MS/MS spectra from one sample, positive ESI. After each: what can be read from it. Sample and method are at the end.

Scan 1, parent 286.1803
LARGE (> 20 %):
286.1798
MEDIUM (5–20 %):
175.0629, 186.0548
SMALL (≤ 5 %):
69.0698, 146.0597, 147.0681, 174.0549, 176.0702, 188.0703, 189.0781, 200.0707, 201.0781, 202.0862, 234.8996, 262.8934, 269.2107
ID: C18H24NO2+; most likely C18H23NO2 as [M+H]+. No structure assigned. RT 455 s.
Peaks:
m/z 69.0698 C5H9+
m/z 146.0597 C9H8NO+
m/z 174.0549 C10H8NO2+
m/z 175.0629 C10H9NO2+•
m/z 176.0702 C10H10NO2+
m/z 186.0548 C11H8NO2+
m/z 188.0703 C11H10NO2+ (C7H14 lost)
m/z 200.0707 C12H10NO2+ (C6H14 lost)
m/z 202.0862 C12H12NO2+ (C6H12 lost)
m/z 286.1798 precursor
Structure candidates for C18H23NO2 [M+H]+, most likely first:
1-hydroxy-2-(non-1-en-1-yl)quinolin-4-one, CCCCCCCC=Cc1cc(=O)c2ccccc2n1O, p=0.30
CCCCCCCC=Cc1[nH]c2ccccc2c(=O)c1O (in silico), p=0.12
other, p=0.58

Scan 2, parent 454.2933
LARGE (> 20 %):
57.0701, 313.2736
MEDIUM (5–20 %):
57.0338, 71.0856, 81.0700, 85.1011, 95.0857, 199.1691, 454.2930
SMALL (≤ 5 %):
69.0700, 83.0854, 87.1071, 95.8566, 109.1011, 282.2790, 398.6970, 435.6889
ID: [M+H]+ of LPE 16:0, C21H44NO7P (rule-based lipid annotation). RT 450 s.
Peaks:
m/z 57.0338 C3H5O+
m/z 57.0701 C4H9+
m/z 69.0700 C5H9+
m/z 71.0856 C5H11+
m/z 81.0700 C6H9+
m/z 85.1011 C6H13+
m/z 95.0857 C7H11+
m/z 199.1691 C12H23O2+
m/z 313.2736 C19H37O3+
m/z 454.2930 precursor

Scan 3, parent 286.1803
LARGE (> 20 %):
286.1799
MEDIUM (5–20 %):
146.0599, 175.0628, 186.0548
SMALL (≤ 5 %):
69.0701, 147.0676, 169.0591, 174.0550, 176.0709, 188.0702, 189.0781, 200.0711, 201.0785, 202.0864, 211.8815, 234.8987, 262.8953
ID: C18H24NO2+; most likely C18H23NO2 as [M+H]+. No structure assigned. Class: Quinolines and derivatives. RT 449 s.
Peaks:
m/z 69.0701 C5H9+
m/z 146.0599 C9H8NO+
m/z 174.0550 C10H8NO2+
m/z 175.0628 C10H9NO2+•
m/z 176.0709 C10H10NO2+
m/z 186.0548 C11H8NO2+
m/z 188.0702 C11H10NO2+ (C7H14 lost)
m/z 200.0711 C12H10NO2+ (C6H14 lost)
m/z 202.0864 C12H12NO2+ (C6H12 lost)
m/z 286.1799 precursor
Structure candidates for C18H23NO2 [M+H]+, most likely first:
1-hydroxy-2-(non-1-en-1-yl)quinolin-4-one, CCCCCCCC=Cc1cc(=O)c2ccccc2n1O, p=0.30
CCCCCCCC=Cc1[nH]c2ccccc2c(=O)c1O (in silico), p=0.12
other, p=0.58

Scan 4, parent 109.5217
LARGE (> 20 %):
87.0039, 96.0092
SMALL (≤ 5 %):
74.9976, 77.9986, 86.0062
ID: No annotation. RT 470 s.

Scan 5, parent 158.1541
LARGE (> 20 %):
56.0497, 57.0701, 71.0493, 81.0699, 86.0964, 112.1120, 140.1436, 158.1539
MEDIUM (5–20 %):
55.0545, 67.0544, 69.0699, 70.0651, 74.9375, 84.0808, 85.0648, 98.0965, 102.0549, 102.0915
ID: C9H20NO+; most likely C9H19NO as [M+H]+. No structure assigned. RT 459 s.
Peaks:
m/z 55.0545 C4H7+
m/z 56.0497 C3H6N+
m/z 57.0701 C4H9+
m/z 67.0544 C5H7+ (C4H13NO lost)
m/z 69.0699 C5H9+ (C4H11NO lost)
m/z 70.0651 C4H8N+ (C5H12O lost)
m/z 71.0493 C4H7O+ (C5H13N lost)
m/z 81.0699 C6H9+ (C3H11NO lost)
m/z 84.0808 C5H10N+ (C4H10O lost)
m/z 85.0648 C5H9O+ (C4H11N lost)
m/z 86.0964 C5H12N+ (C4H8O lost)
m/z 98.0965 C6H12N+ (C3H8O lost)
m/z 102.0915 C5H12NO+ (C4H8 lost)
m/z 112.1120 C7H14N+ (C2H6O lost)
m/z 140.1436 C9H18N+ (H2O lost)
m/z 158.1539 precursor

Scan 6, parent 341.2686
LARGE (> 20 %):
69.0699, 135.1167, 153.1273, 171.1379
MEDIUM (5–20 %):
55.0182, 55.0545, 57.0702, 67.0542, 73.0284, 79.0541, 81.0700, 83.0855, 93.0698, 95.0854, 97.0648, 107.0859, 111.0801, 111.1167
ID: Composition C20H37O4+; not identified further. RT 458 s.
Peaks:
m/z 55.0182 C3H3O+
m/z 55.0545 C4H7+
m/z 57.0702 C4H9+
m/z 67.0542 C5H7+
m/z 69.0699 C5H9+
m/z 73.0284 C3H5O2+
m/z 79.0541 C6H7+
m/z 81.0700 C6H9+
m/z 83.0855 C6H11+
m/z 93.0698 C7H9+
m/z 95.0854 C7H11+
m/z 97.0648 C6H9O+
m/z 107.0859 C8H11+
m/z 111.0801 C7H11O+
m/z 111.1167 C8H15+
m/z 135.1167 C10H15+
m/z 153.1273 C10H17O+
m/z 171.1379 C10H19O2+

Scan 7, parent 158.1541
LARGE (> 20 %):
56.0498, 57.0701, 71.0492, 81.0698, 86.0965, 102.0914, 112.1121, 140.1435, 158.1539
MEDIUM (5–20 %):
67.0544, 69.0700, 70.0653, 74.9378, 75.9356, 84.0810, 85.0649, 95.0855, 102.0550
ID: C9H20NO+; most likely C9H19NO as [M+H]+. No structure assigned. RT 445 s.
Peaks:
m/z 56.0498 C3H6N+
m/z 57.0701 C4H9+
m/z 67.0544 C5H7+ (C4H13NO lost)
m/z 69.0700 C5H9+ (C4H11NO lost)
m/z 70.0653 C4H8N+ (C5H12O lost)
m/z 71.0492 C4H7O+ (C5H13N lost)
m/z 81.0698 C6H9+ (C3H11NO lost)
m/z 84.0810 C5H10N+ (C4H10O lost)
m/z 85.0649 C5H9O+ (C4H11N lost)
m/z 86.0965 C5H12N+ (C4H8O lost)
m/z 95.0855 C7H11+ (C2H9NO lost)
m/z 102.0914 C5H12NO+ (C4H8 lost)
m/z 112.1121 C7H14N+ (C2H6O lost)
m/z 140.1435 C9H18N+ (H2O lost)
m/z 158.1539 precursor

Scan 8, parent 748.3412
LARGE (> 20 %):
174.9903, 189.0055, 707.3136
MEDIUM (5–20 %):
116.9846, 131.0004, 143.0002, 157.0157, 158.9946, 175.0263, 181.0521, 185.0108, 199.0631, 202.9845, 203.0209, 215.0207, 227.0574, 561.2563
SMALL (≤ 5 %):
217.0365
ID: Not annotated. RT 457 s.

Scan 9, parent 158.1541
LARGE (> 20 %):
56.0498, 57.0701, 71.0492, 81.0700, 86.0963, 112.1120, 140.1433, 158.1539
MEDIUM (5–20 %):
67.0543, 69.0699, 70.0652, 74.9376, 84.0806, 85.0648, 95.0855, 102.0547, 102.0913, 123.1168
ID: C9H20NO+; most likely C9H19NO as [M+H]+. No structure assigned. RT 466 s.
Peaks:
m/z 56.0498 C3H6N+
m/z 57.0701 C4H9+
m/z 67.0543 C5H7+ (C4H13NO lost)
m/z 69.0699 C5H9+ (C4H11NO lost)
m/z 70.0652 C4H8N+ (C5H12O lost)
m/z 71.0492 C4H7O+ (C5H13N lost)
m/z 81.0700 C6H9+ (C3H11NO lost)
m/z 84.0806 C5H10N+ (C4H10O lost)
m/z 85.0648 C5H9O+ (C4H11N lost)
m/z 86.0963 C5H12N+ (C4H8O lost)
m/z 95.0855 C7H11+ (C2H9NO lost)
m/z 102.0913 C5H12NO+ (C4H8 lost)
m/z 112.1120 C7H14N+ (C2H6O lost)
m/z 123.1168 C9H15+ (H2O + NH3 lost)
m/z 140.1433 C9H18N+ (H2O lost)
m/z 158.1539 precursor

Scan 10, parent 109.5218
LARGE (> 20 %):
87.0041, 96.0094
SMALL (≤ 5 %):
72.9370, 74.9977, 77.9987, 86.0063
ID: No confident match or formula. RT 449 s.

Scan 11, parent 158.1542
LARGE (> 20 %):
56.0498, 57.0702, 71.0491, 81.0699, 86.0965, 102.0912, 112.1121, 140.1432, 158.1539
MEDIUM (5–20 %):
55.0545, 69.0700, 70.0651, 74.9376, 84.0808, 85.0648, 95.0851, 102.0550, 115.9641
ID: C9H20NO+; most likely C9H19NO as [M+H]+. No structure assigned. RT 452 s.
Peaks:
m/z 55.0545 C4H7+
m/z 56.0498 C3H6N+
m/z 57.0702 C4H9+
m/z 69.0700 C5H9+ (C4H11NO lost)
m/z 70.0651 C4H8N+ (C5H12O lost)
m/z 71.0491 C4H7O+ (C5H13N lost)
m/z 81.0699 C6H9+ (C3H11NO lost)
m/z 84.0808 C5H10N+ (C4H10O lost)
m/z 85.0648 C5H9O+ (C4H11N lost)
m/z 86.0965 C5H12N+ (C4H8O lost)
m/z 95.0851 C7H11+ (C2H9NO lost)
m/z 102.0912 C5H12NO+ (C4H8 lost)
m/z 112.1121 C7H14N+ (C2H6O lost)
m/z 140.1432 C9H18N+ (H2O lost)
m/z 158.1539 precursor

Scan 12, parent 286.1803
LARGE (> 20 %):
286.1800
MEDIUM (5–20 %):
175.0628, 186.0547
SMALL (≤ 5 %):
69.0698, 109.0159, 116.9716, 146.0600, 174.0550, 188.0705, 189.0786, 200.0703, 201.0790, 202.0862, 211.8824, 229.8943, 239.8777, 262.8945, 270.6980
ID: C18H24NO2+; most likely C18H23NO2 as [M+H]+. No structure assigned. RT 461 s.
Peaks:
m/z 69.0698 C5H9+
m/z 146.0600 C9H8NO+
m/z 174.0550 C10H8NO2+
m/z 175.0628 C10H9NO2+•
m/z 186.0547 C11H8NO2+
m/z 188.0705 C11H10NO2+ (C7H14 lost)
m/z 200.0703 C12H10NO2+ (C6H14 lost)
m/z 202.0862 C12H12NO2+ (C6H12 lost)
m/z 286.1800 precursor
Structure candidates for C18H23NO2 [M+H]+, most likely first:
1-hydroxy-2-(non-1-en-1-yl)quinolin-4-one, CCCCCCCC=Cc1cc(=O)c2ccccc2n1O, p=0.21
CCCCCCCC=Cc1[nH]c2ccccc2c(=O)c1O (in silico), p=0.16
other, p=0.63

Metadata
Organism or sample type: Pseudomonas aeruginosa
Instrument: Q Exactive
This injection: health: cystic fibrosis clinical isolate; strain: isolate VVP3; medium: Lysogeny Broth (LB); material: culture; extract: ethyl acetate then methanol
Study: P aeruginosa specialized metabolome
Tags: cystic fibrosis, pseudomonas
